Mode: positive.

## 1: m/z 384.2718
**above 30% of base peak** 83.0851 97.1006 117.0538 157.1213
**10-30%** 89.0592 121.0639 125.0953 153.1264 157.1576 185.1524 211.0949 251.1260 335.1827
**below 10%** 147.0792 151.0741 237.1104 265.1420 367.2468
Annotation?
Ion formula C21H38NO5+; adduct and structure open. Eluted at 604 s.
Peaks:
- 83.0851 = C6H11+
- 97.1006 = C7H13+
- 117.0538 = C5H9O3+
- 121.0639 = C8H9O+
- 125.0953 = C8H13O+
- 147.0792 = C10H11O+
- 151.0741 = C9H11O2+
- 153.1264 = C10H17O+
- 157.1213 = C9H17O2+
- 157.1576 = C10H21O+
- 185.1524 = C11H21O2+
- 211.0949 = C11H15O4+

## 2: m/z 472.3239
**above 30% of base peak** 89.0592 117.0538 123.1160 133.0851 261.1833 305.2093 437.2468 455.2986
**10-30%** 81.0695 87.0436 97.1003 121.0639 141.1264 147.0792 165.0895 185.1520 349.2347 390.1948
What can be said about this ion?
C25H46NO7+; most likely C25H42O7 as [M+NH4]+. No structure assigned. Eluted at 573 s.
Peaks:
- 81.0695 = C6H9+
- 87.0436 = C4H7O2+
- 97.1003 = C7H13+
- 117.0538 = C5H9O3+
- 121.0639 = C8H9O+
- 123.1160 = C9H15+
- 141.1264 = C9H17O+
- 147.0792 = C10H11O+
- 165.0895 = C10H13O2+
- 185.1520 = C11H21O2+
- 455.2986 = C25H43O7+ (NH3 lost)

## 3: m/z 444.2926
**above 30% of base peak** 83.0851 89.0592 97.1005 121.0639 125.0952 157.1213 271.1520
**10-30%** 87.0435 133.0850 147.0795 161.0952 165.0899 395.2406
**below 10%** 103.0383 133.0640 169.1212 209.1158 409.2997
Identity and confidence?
C23H42NO7+; most likely C23H38O7 as [M+NH4]+. No structure assigned. Eluted at 563 s.
Peaks:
- 83.0851 = C6H11+
- 87.0435 = C4H7O2+
- 89.0592 = C4H9O2+
- 97.1005 = C7H13+
- 103.0383 = C4H7O3+
- 121.0639 = C8H9O+
- 125.0952 = C8H13O+
- 133.0640 = C9H9O+
- 133.0850 = C6H13O3+
- 147.0795 = C10H11O+
- 157.1213 = C9H17O2+
- 161.0952 = C11H13O+
- 165.0899 = C10H13O2+
- 169.1212 = C10H17O2+
- 209.1158 = C12H17O3+
- 271.1520 = C14H23O5+
- 395.2406 = C22H35O6+ (CH7NO lost)

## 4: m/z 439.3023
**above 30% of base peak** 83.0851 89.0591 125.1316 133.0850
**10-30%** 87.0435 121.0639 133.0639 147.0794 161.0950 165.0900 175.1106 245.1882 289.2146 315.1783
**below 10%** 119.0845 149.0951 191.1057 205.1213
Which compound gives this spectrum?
Ion formula C25H43O6+; adduct and structure open. Eluted at 626 s.
Peaks:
- 83.0851 = C6H11+
- 87.0435 = C4H7O2+
- 119.0845 = C9H11+
- 121.0639 = C8H9O+
- 125.1316 = C9H17+
- 133.0639 = C9H9O+
- 147.0794 = C10H11O+
- 149.0951 = C10H13O+
- 161.0950 = C11H13O+
- 165.0900 = C10H13O2+
- 175.1106 = C12H15O+
- 191.1057 = C12H15O2+
- 205.1213 = C13H17O2+
- 245.1882 = C17H25O+
- 289.2146 = C19H29O2+
- 315.1783 = C16H27O6+

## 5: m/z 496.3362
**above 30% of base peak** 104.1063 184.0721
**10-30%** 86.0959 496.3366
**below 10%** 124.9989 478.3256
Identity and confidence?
Lipid: LPC 16:0 (C24H50NO7P, [M+H]+). The spectrum gives chain length, not branching or attachment site. Eluted at 595 s.
Peaks:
- 86.0959 = C5H12N+
- 104.1063 = C5H14NO+
- 124.9989 = C2H6O4P+
- 184.0721 = C5H15NO4P+
- 478.3256 = C24H49NO6P+ (H2O lost)
- 496.3366 = C24H51NO7P+ precursor

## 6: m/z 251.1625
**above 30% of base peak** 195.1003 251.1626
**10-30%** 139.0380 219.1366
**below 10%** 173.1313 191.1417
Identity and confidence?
C15H23O3+; most likely C15H22O3 as [M+H]+. No structure assigned. Eluted at 576 s.
Peaks:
- 139.0380 = C7H7O3+
- 173.1313 = C13H17+ (C2H6O3 lost)
- 191.1417 = C13H19O+ (C2H4O2 lost)
- 195.1003 = C11H15O3+ (C4H8 lost)
- 219.1366 = C14H19O2+ (CH4O lost)
- 251.1626 = C15H23O3+ precursor

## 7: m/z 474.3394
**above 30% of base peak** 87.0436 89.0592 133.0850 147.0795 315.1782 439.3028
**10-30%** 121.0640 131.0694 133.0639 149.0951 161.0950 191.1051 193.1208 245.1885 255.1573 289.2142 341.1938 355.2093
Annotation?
C25H48NO7+; most likely C25H44O7 as [M+NH4]+. No structure assigned. Eluted at 564 s.
Peaks:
- 87.0436 = C4H7O2+
- 121.0640 = C8H9O+
- 131.0694 = C6H11O3+
- 133.0639 = C9H9O+
- 147.0795 = C10H11O+
- 149.0951 = C10H13O+
- 161.0950 = C11H13O+
- 191.1051 = C12H15O2+
- 193.1208 = C12H17O2+
- 245.1885 = C17H25O+
- 255.1573 = C14H23O4+
- 315.1782 = C16H27O6+
- 439.3028 = C25H43O6+ (H2O + NH3 lost)

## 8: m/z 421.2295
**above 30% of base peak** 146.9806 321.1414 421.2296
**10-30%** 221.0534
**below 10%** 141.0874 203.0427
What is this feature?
C18H39NaO7P+; most likely C18H39O7P as [M+Na]+. No structure assigned. Likely class: Organic phosphoric acids and derivatives. Eluted at 617 s.
Peaks:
- 141.0874 = C6H14NaO2+
- 146.9806 = C2H5NaO4P+
- 203.0427 = C6H13NaO4P+
- 221.0534 = C6H15NaO5P+
- 321.1414 = C12H27NaO6P+
- 421.2296 = C18H39NaO7P+ precursor
Candidates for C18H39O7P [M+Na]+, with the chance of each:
- Tri(butoxyethyl)phosphate, CCCCOCCOP(=O)(OCCOCCCC)OCCOCCCC 0.17
- none of these 0.83

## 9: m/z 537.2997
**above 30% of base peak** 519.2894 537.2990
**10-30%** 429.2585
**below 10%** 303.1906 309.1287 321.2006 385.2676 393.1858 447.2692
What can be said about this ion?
C27H46NaO9+; most likely C27H46O9 as [M+Na]+. No structure assigned. Eluted at 565 s.
Peaks:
- 303.1906 = C17H28NaO3+
- 309.1287 = C14H22NaO6+
- 393.1858 = C19H30NaO7+
- 429.2585 = C24H38NaO5+
- 447.2692 = C24H40NaO6+ (C3H6O3 lost)
- 519.2894 = C27H44NaO8+ (H2O lost)
- 537.2990 = C27H46NaO9+ precursor

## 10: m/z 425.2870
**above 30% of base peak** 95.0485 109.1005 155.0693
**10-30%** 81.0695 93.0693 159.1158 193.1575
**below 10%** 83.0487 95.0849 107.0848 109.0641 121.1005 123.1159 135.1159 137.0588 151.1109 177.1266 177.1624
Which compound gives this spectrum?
Ion formula C24H41O6+; adduct and structure open. Eluted at 564 s.
Peaks:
- 81.0695 = C6H9+
- 83.0487 = C5H7O+
- 93.0693 = C7H9+
- 95.0485 = C6H7O+
- 95.0849 = C7H11+
- 107.0848 = C8H11+
- 109.0641 = C7H9O+
- 109.1005 = C8H13+
- 121.1005 = C9H13+
- 123.1159 = C9H15+
- 135.1159 = C10H15+
- 137.0588 = C8H9O2+
- 151.1109 = C10H15O+
- 155.0693 = C8H11O3+
- 159.1158 = C12H15+
- 177.1266 = C12H17O+
- 177.1624 = C13H21+
- 193.1575 = C13H21O+

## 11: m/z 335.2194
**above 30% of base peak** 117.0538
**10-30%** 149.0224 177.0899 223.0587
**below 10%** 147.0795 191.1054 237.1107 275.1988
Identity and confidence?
Ion formula C20H31O4+; adduct and structure open. Eluted at 583 s.
Peaks:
- 117.0538 = C5H9O3+
- 147.0795 = C10H11O+
- 149.0224 = C8H5O3+
- 177.0899 = C11H13O2+
- 191.1054 = C12H15O2+
- 237.1107 = C13H17O4+ (C7H14 lost)
- 275.1988 = C18H27O2+ (C2H4O2 lost)

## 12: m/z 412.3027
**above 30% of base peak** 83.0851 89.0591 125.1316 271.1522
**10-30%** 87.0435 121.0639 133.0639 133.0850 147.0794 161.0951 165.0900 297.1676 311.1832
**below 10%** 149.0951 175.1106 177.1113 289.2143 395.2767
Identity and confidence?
Ion formula C23H42NO5+; adduct and structure open. Eluted at 627 s.
Peaks:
- 83.0851 = C6H11+
- 87.0435 = C4H7O2+
- 121.0639 = C8H9O+
- 125.1316 = C9H17+
- 133.0639 = C9H9O+
- 147.0794 = C10H11O+
- 149.0951 = C10H13O+
- 161.0951 = C11H13O+
- 165.0900 = C10H13O2+
- 175.1106 = C12H15O+
- 271.1522 = C14H23O5+
- 297.1676 = C16H25O5+
- 311.1832 = C17H27O5+
- 395.2767 = C23H39O5+ (NH3 lost)

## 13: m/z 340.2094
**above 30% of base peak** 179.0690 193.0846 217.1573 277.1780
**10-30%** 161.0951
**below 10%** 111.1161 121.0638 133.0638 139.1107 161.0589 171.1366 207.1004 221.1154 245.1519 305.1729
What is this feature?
Ion formula C18H30NO5+; adduct and structure open. Eluted at 584 s.
Peaks:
- 111.1161 = C8H15+
- 121.0638 = C8H9O+
- 133.0638 = C9H9O+
- 139.1107 = C9H15O+
- 161.0589 = C10H9O2+
- 161.0951 = C11H13O+
- 171.1366 = C10H19O2+
- 179.0690 = C10H11O3+
- 193.0846 = C11H13O3+
- 207.1004 = C12H15O3+
- 217.1573 = C15H21O+
- 221.1154 = C13H17O3+
- 245.1519 = C16H21O2+ (C2H9NO3 lost)
- 277.1780 = C17H25O3+ (CH5NO2 lost)
- 305.1729 = C18H25O4+ (H2O + NH3 lost)

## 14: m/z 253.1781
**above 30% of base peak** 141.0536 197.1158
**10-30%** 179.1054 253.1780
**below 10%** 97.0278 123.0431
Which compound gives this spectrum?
C15H25O3+; most likely C15H24O3 as [M+H]+. No structure assigned. Eluted at 588 s.
Peaks:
- 97.0278 = C5H5O2+
- 123.0431 = C7H7O2+
- 141.0536 = C7H9O3+
- 179.1054 = C11H15O2+ (C4H10O lost)
- 197.1158 = C11H17O3+ (C4H8 lost)
- 253.1780 = C15H25O3+ precursor
Candidates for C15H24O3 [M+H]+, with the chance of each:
- 5,7-ditert-butyl-8-oxabicyclo[3.2.1]octane-3,6-dione, CC(C)(C)C1C(=O)C2(C(C)(C)C)CC(=O)CC1O2 0.09
- CC(C)(C)CC(=O)C=CC=CC(=O)OC(C)(C)C (in silico) 0.04
- none of these 0.87

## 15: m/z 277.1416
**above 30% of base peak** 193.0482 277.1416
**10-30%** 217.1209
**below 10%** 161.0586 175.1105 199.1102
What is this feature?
Ion formula C16H21O4+; adduct and structure open. Eluted at 589 s.
Peaks:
- 161.0586 = C10H9O2+
- 175.1105 = C12H15O+
- 193.0482 = C10H9O4+ (C6H12 lost)
- 199.1102 = C14H15O+ (C2H6O3 lost)
- 217.1209 = C14H17O2+ (C2H4O2 lost)
- 277.1416 = C16H21O4+ precursor

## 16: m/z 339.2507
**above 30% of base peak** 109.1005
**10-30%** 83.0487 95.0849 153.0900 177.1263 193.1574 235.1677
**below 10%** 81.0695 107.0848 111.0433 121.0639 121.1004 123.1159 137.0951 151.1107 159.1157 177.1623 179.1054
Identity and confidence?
C20H35O4+; most likely C20H34O4 as [M+H]+. No structure assigned. Eluted at 582 s.
Peaks:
- 81.0695 = C6H9+
- 83.0487 = C5H7O+
- 95.0849 = C7H11+
- 107.0848 = C8H11+
- 109.1005 = C8H13+
- 111.0433 = C6H7O2+
- 121.0639 = C8H9O+
- 121.1004 = C9H13+
- 123.1159 = C9H15+
- 137.0951 = C9H13O+
- 151.1107 = C10H15O+
- 153.0900 = C9H13O2+
- 159.1157 = C12H15+
- 177.1263 = C12H17O+
- 177.1623 = C13H21+
- 179.1054 = C11H15O2+
- 193.1574 = C13H21O+
- 235.1677 = C15H23O2+

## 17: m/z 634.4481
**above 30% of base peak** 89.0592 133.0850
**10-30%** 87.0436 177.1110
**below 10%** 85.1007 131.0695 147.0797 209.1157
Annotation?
[M+NH4]+ of C33H60O10. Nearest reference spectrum Nonoxynol-9, CCCCCCCCCc1ccc(OCCOCCOCCOCCOCCOCCOCCOCCOCCO)cc1; the fit is partial, so an isomer is as likely. Eluted at 607 s.
Peaks:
- 85.1007 = C6H13+
- 87.0436 = C4H7O2+
- 89.0592 = C4H9O2+
- 131.0695 = C6H11O3+
- 133.0850 = C6H13O3+
- 147.0797 = C10H11O+
- 177.1110 = C8H17O4+
- 209.1157 = C12H17O3+

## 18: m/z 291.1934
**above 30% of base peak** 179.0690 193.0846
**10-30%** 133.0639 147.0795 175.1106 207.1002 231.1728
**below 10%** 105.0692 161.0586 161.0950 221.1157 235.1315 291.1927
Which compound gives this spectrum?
Ion formula C18H27O3+; adduct and structure open. Eluted at 578 s.
Peaks:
- 105.0692 = C8H9+
- 133.0639 = C9H9O+
- 147.0795 = C10H11O+
- 161.0586 = C10H9O2+
- 161.0950 = C11H13O+
- 175.1106 = C12H15O+
- 179.0690 = C10H11O3+
- 193.0846 = C11H13O3+ (C7H14 lost)
- 207.1002 = C12H15O3+ (C6H12 lost)
- 221.1157 = C13H17O3+ (C5H10 lost)
- 231.1728 = C16H23O+ (C2H4O2 lost)
- 235.1315 = C14H19O3+ (C4H8 lost)
- 291.1927 = C18H27O3+ precursor

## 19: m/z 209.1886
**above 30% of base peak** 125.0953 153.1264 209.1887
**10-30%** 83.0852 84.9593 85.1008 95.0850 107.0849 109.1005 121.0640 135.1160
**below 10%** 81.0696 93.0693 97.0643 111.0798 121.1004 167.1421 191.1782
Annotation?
Ion formula C14H25O+; adduct and structure open. Eluted at 552 s.
Peaks:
- 81.0696 = C6H9+
- 83.0852 = C6H11+
- 85.1008 = C6H13+
- 93.0693 = C7H9+
- 95.0850 = C7H11+
- 97.0643 = C6H9O+
- 107.0849 = C8H11+
- 109.1005 = C8H13+
- 111.0798 = C7H11O+ (C7H14 lost)
- 121.1004 = C9H13+ (C5H12O lost)
- 125.0953 = C8H13O+ (C6H12 lost)
- 135.1160 = C10H15+ (C4H10O lost)
- 153.1264 = C10H17O+ (C4H8 lost)
- 167.1421 = C11H19O+ (C3H6 lost)
- 191.1782 = C14H23+ (H2O lost)
- 209.1887 = C14H25O+ precursor
Candidates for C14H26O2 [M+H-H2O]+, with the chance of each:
- 2,4,7,9-Tetramethyl-5-decyne-4,7-diol, CC(C)CC(C)(O)C#CC(C)(O)CC(C)C 0.30
- none of these 0.70

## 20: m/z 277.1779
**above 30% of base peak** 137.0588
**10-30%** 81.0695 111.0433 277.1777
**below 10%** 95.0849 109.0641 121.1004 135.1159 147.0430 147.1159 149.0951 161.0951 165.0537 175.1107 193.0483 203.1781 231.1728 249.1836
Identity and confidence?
Ion formula C17H25O3+; adduct and structure open. Eluted at 594 s.
Peaks:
- 81.0695 = C6H9+
- 95.0849 = C7H11+
- 109.0641 = C7H9O+
- 111.0433 = C6H7O2+
- 121.1004 = C9H13+
- 135.1159 = C10H15+
- 137.0588 = C8H9O2+
- 147.0430 = C9H7O2+
- 147.1159 = C11H15+
- 149.0951 = C10H13O+
- 161.0951 = C11H13O+
- 165.0537 = C9H9O3+
- 175.1107 = C12H15O+
- 203.1781 = C15H23+ (C2H2O3 lost)
- 231.1728 = C16H23O+ (CH2O2 lost)
- 249.1836 = C16H25O2+ (CO lost)
- 277.1777 = C17H25O3+ precursor

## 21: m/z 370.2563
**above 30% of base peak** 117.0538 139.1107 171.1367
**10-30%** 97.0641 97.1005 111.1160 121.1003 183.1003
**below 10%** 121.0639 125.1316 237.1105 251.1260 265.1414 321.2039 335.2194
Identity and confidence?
Ion formula C20H36NO5+; adduct and structure open. Eluted at 578 s.
Peaks:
- 97.0641 = C6H9O+
- 97.1005 = C7H13+
- 111.1160 = C8H15+
- 117.0538 = C5H9O3+
- 121.0639 = C8H9O+
- 121.1003 = C9H13+
- 125.1316 = C9H17+
- 139.1107 = C9H15O+
- 171.1367 = C10H19O2+
- 183.1003 = C10H15O3+
- 321.2039 = C19H29O4+ (CH7NO lost)
- 335.2194 = C20H31O4+ (H2O + NH3 lost)

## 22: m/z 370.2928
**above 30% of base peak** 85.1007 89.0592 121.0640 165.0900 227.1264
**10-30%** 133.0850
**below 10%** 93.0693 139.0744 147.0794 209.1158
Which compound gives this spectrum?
C21H40NO4+; most likely C21H36O4 as [M+NH4]+. No structure assigned. Likely class: Phenol ethers. Eluted at 635 s.
Peaks:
- 85.1007 = C6H13+
- 93.0693 = C7H9+
- 121.0640 = C8H9O+
- 139.0744 = C8H11O2+
- 147.0794 = C10H11O+
- 165.0900 = C10H13O2+
- 227.1264 = C12H19O4+
Candidates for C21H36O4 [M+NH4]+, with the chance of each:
- CCCCCCC(C)(C)c1ccc(OCCOCCOCCO)cc1 0.29
- none of these 0.71

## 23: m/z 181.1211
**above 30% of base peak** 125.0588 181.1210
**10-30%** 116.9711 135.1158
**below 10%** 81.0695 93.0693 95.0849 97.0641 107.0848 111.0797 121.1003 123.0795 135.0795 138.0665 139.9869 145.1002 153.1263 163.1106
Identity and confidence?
C11H17O2+; most likely C11H16O2 as [M+H]+. No structure assigned. Eluted at 591 s.
Peaks:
- 81.0695 = C6H9+
- 93.0693 = C7H9+ (C4H8O2 lost)
- 95.0849 = C7H11+ (C4H6O2 lost)
- 97.0641 = C6H9O+ (C5H8O lost)
- 107.0848 = C8H11+ (C3H6O2 lost)
- 111.0797 = C7H11O+ (C4H6O lost)
- 121.1003 = C9H13+ (C2H4O2 lost)
- 123.0795 = C8H11O+ (C3H6O lost)
- 125.0588 = C7H9O2+ (C4H8 lost)
- 135.0795 = C9H11O+ (C2H6O lost)
- 135.1158 = C10H15+ (CH2O2 lost)
- 145.1002 = C11H13+ (2 H2O lost)
- 153.1263 = C10H17O+ (CO lost)
- 163.1106 = C11H15O+ (H2O lost)
- 181.1210 = C11H17O2+ precursor

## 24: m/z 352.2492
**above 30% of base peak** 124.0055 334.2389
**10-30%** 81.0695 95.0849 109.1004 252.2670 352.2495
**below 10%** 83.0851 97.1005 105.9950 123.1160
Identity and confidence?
C17H38NO4S+; most likely C17H37NO4S as [M+H]+. No structure assigned. Eluted at 573 s.
Peaks:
- 81.0695 = C6H9+
- 83.0851 = C6H11+
- 95.0849 = C7H11+
- 97.1005 = C7H13+
- 105.9950 = C2H4NO2S+
- 109.1004 = C8H13+
- 123.1160 = C9H15+
- 124.0055 = C2H6NO3S+
- 252.2670 = C17H34N+ (H4O4S lost)
- 334.2389 = C17H36NO3S+ (H2O lost)
- 352.2495 = C17H38NO4S+ precursor
Candidates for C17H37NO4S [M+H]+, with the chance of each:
- Capnine, CC(C)CCCCCCCCCCCC(O)C(N)CS(=O)(=O)O 0.30
- CCCCCCCCCCCCCCC(O)C(N)CS(=O)(=O)O (in silico) 0.08
- none of these 0.62

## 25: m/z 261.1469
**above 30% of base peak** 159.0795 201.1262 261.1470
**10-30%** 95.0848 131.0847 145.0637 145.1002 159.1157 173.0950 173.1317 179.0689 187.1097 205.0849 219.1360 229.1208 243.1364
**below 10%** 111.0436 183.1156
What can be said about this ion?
Ion formula C16H21O3+; adduct and structure open. Eluted at 547 s.
Peaks:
- 95.0848 = C7H11+
- 111.0436 = C6H7O2+
- 131.0847 = C10H11+
- 145.0637 = C10H9O+
- 145.1002 = C11H13+
- 159.0795 = C11H11O+
- 159.1157 = C12H15+
- 173.0950 = C12H13O+ (C4H8O2 lost)
- 173.1317 = C13H17+ (C3H4O3 lost)
- 179.0689 = C10H11O3+ (C6H10 lost)
- 183.1156 = C14H15+ (C2H6O3 lost)
- 187.1097 = C13H15O+ (C3H6O2 lost)
- 201.1262 = C14H17O+ (C2H4O2 lost)
- 205.0849 = C12H13O3+ (C4H8 lost)
- 219.1360 = C14H19O2+ (C2H2O lost)
- 229.1208 = C15H17O2+ (CH4O lost)
- 243.1364 = C16H19O2+ (H2O lost)
- 261.1470 = C16H21O3+ precursor

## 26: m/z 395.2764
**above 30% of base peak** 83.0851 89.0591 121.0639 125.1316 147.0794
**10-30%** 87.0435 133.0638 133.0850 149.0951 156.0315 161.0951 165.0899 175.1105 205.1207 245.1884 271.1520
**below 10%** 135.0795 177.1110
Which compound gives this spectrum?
Ion formula C23H39O5+; adduct and structure open. Eluted at 625 s.
Peaks:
- 83.0851 = C6H11+
- 87.0435 = C4H7O2+
- 121.0639 = C8H9O+
- 125.1316 = C9H17+
- 133.0638 = C9H9O+
- 135.0795 = C9H11O+
- 147.0794 = C10H11O+
- 149.0951 = C10H13O+
- 161.0951 = C11H13O+
- 165.0899 = C10H13O2+
- 175.1105 = C12H15O+
- 205.1207 = C13H17O2+
- 245.1884 = C17H25O+
- 271.1520 = C14H23O5+

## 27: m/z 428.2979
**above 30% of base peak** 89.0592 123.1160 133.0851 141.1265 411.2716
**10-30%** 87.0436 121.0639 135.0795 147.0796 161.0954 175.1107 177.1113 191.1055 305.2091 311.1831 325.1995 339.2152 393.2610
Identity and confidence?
C23H42NO6+; most likely C23H38O6 as [M+NH4]+. No structure assigned. Eluted at 559 s.
Peaks:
- 87.0436 = C4H7O2+
- 121.0639 = C8H9O+
- 123.1160 = C9H15+
- 135.0795 = C9H11O+
- 141.1265 = C9H17O+
- 147.0796 = C10H11O+
- 161.0954 = C11H13O+
- 175.1107 = C12H15O+
- 191.1055 = C12H15O2+
- 311.1831 = C17H27O5+
- 325.1995 = C18H29O5+
- 339.2152 = C19H31O5+ (C4H11NO lost)
- 393.2610 = C23H37O5+ (H2O + NH3 lost)
- 411.2716 = C23H39O6+ (NH3 lost)

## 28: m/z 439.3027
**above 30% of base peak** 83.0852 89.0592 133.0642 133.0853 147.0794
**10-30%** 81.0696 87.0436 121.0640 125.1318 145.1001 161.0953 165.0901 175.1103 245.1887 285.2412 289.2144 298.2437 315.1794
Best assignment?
C25H43O6+; most likely C25H42O6 as [M+H]+. No structure assigned. Eluted at 557 s.
Peaks:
- 81.0696 = C6H9+
- 83.0852 = C6H11+
- 87.0436 = C4H7O2+
- 121.0640 = C8H9O+
- 125.1318 = C9H17+
- 133.0642 = C9H9O+
- 145.1001 = C11H13+
- 147.0794 = C10H11O+
- 161.0953 = C11H13O+
- 165.0901 = C10H13O2+
- 175.1103 = C12H15O+
- 245.1887 = C17H25O+
- 285.2412 = C17H33O3+
- 289.2144 = C19H29O2+

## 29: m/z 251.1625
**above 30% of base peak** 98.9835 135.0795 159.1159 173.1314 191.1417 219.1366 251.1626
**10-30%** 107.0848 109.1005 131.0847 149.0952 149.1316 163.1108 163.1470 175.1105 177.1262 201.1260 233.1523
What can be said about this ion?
C15H23O3+; most likely C15H22O3 as [M+H]+. No structure assigned. Eluted at 548 s.
Peaks:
- 107.0848 = C8H11+
- 109.1005 = C8H13+
- 131.0847 = C10H11+
- 135.0795 = C9H11O+
- 149.0952 = C10H13O+
- 149.1316 = C11H17+
- 159.1159 = C12H15+ (C3H8O3 lost)
- 163.1108 = C11H15O+ (C4H8O2 lost)
- 163.1470 = C12H19+ (C3H4O3 lost)
- 173.1314 = C13H17+ (C2H6O3 lost)
- 175.1105 = C12H15O+ (C3H8O2 lost)
- 177.1262 = C12H17O+ (C3H6O2 lost)
- 191.1417 = C13H19O+ (C2H4O2 lost)
- 201.1260 = C14H17O+ (CH6O2 lost)
- 219.1366 = C14H19O2+ (CH4O lost)
- 233.1523 = C15H21O2+ (H2O lost)
- 251.1626 = C15H23O3+ precursor

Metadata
Source given for the study: environmental samples
MS platform: Q Exactive
Preparation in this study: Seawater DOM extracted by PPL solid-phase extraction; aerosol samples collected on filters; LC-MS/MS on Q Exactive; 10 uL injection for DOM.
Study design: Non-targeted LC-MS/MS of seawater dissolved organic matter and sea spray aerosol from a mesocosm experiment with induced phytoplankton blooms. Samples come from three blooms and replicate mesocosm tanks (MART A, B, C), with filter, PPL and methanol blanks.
Sample: bloom: 3; material: seawater dissolved organic matter; extract: PPL solid-phase extraction; setting: BEAST 2018 mesocosm experiment
Title: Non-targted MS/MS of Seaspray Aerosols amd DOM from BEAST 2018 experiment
Tags: DOM, Seaspray, Aerosol
